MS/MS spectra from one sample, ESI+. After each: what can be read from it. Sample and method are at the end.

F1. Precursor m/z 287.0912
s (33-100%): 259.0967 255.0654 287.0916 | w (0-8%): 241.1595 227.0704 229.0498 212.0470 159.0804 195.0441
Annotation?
Composition C16H15O5+; not identified further. RT 2.9 min.
Annotated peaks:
  287.0916: C16H15O5+ (precursor)
  259.0967: C15H15O4+ loss of CO
  255.0654: C15H11O4+ loss of CH4O
  229.0498: C13H9O4+ loss of C3H6O
  227.0704: C14H11O3+ loss of C2H4O2
  195.0441: C13H7O2+ loss of C3H8O3
  159.0804: C11H11O+ loss of C5H4O4

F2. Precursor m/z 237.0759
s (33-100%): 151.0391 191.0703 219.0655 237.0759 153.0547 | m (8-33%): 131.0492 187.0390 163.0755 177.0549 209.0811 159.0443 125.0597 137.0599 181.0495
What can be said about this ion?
Likely formula C12H12O5 ([M+H]+, ion C12H13O5+). RT 2.9 min.
Annotated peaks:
  237.0759: C12H13O5+ (precursor)
  219.0655: C12H11O4+ loss of H2O
  209.0811: C11H13O4+ loss of CO
  191.0703: C11H11O3+ loss of CH2O2
  187.0390: C11H7O3+ loss of CH6O2
  181.0495: C9H9O4+ loss of C3H4O
  177.0549: C10H9O3+ loss of C2H4O2
  163.0755: C10H11O2+ loss of C2H2O3
  159.0443: C10H7O2+ loss of C2H6O3
  153.0547: C8H9O3+ loss of C4H4O2
  151.0391: C8H7O3+ loss of C4H6O2
  137.0599: C8H9O2+ loss of C4H4O3
  131.0492: C9H7O+ loss of C3H6O4
  125.0597: C7H9O2+ loss of C5H4O3

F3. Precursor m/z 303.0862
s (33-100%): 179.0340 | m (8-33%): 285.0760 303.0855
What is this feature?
Likely formula C16H14O6 ([M+H]+, ion C16H15O6+). RT 2.8 min.
Structure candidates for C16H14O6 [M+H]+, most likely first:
  Ascomfuran B, COc1cc(O)c2c(c1)C(=O)OC2c1c(O)cc(C)cc1O (19%)
  Baishouwubenzophenone, CC(=O)c1ccc(O)c(C(=O)c2c(O)ccc(O)c2C)c1O (9%)
  Thunberginol E, COc1ccc(C2Cc3cc(O)cc(O)c3C(=O)O2)cc1O (6%)
  Moniliphenone, COC(=O)c1cccc(O)c1C(=O)c1c(O)cc(C)cc1O (4%)
  COc1cc(O)cc2c1C(c1c(O)cc(C)cc1O)OC2=O (in silico) (4%)
  other (58%)
Annotated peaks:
  303.0855: C16H15O6+ (precursor)
  285.0760: C16H13O5+ loss of H2O
  179.0340: C9H7O4+ loss of C7H8O2

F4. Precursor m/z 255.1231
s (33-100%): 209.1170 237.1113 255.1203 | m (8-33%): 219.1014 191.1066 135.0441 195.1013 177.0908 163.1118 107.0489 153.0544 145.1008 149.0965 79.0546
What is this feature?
Likely formula C13H18O5 ([M+H]+, ion C13H19O5+). RT 3.0 min.
Structure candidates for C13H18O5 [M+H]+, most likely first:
  CC(=O)C(CC(=O)O)C1=C(O)CC(C)(C)CC1=O (17%)
  3,4-dimethyl-5-carboxyethyl-2-furanbutanoic acid, Cc1c(CCCC(=O)O)oc(CCC(=O)O)c1C (5%)
  4-methyl-5-carboxyethyl-2-furanpentanoic acid, Cc1cc(CCCCC(=O)O)oc1CCC(=O)O (4%)
  other (74%)
Annotated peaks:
  255.1203: C13H19O5+ (precursor)
  237.1113: C13H17O4+ loss of H2O
  219.1014: C13H15O3+ loss of 2 H2O
  209.1170: C12H17O3+ loss of CH2O2
  195.1013: C11H15O3+ loss of C2H4O2
  191.1066: C12H15O2+ loss of CH2O2 + H2O
  177.0908: C11H13O2+ loss of C2H6O3
  163.1118: C11H15O+ loss of C2H4O4
  153.0544: C8H9O3+ loss of C5H10O2
  149.0965: C10H13O+ loss of C3H6O4
  135.0441: C8H7O2+ loss of C5H12O3
  107.0489: C7H7O+ loss of C6H12O4
  79.0546: C6H7+ loss of C7H12O5

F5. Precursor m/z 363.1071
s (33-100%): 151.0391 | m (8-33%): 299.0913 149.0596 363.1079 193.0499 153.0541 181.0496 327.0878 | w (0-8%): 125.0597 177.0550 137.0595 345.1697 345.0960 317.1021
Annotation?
Likely formula C18H18O8 ([M+H]+, ion C18H19O8+). RT 2.9 min.
Annotated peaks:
  363.1079: C18H19O8+ (precursor)
  345.0960: C18H17O7+ loss of H2O
  317.1021: C17H17O6+ loss of CH2O2
  299.0913: C17H15O5+ loss of CH2O2 + H2O
  193.0499: C10H9O4+ loss of C8H10O4
  181.0496: C9H9O4+ loss of C9H10O4
  177.0550: C10H9O3+ loss of C8H10O5
  153.0541: C8H9O3+
  151.0391: C8H7O3+
  149.0596: C9H9O2+
  137.0595: C8H9O2+
  125.0597: C7H9O2+

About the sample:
Source given for the study: environmental samples
MS platform: Q Exactive
Run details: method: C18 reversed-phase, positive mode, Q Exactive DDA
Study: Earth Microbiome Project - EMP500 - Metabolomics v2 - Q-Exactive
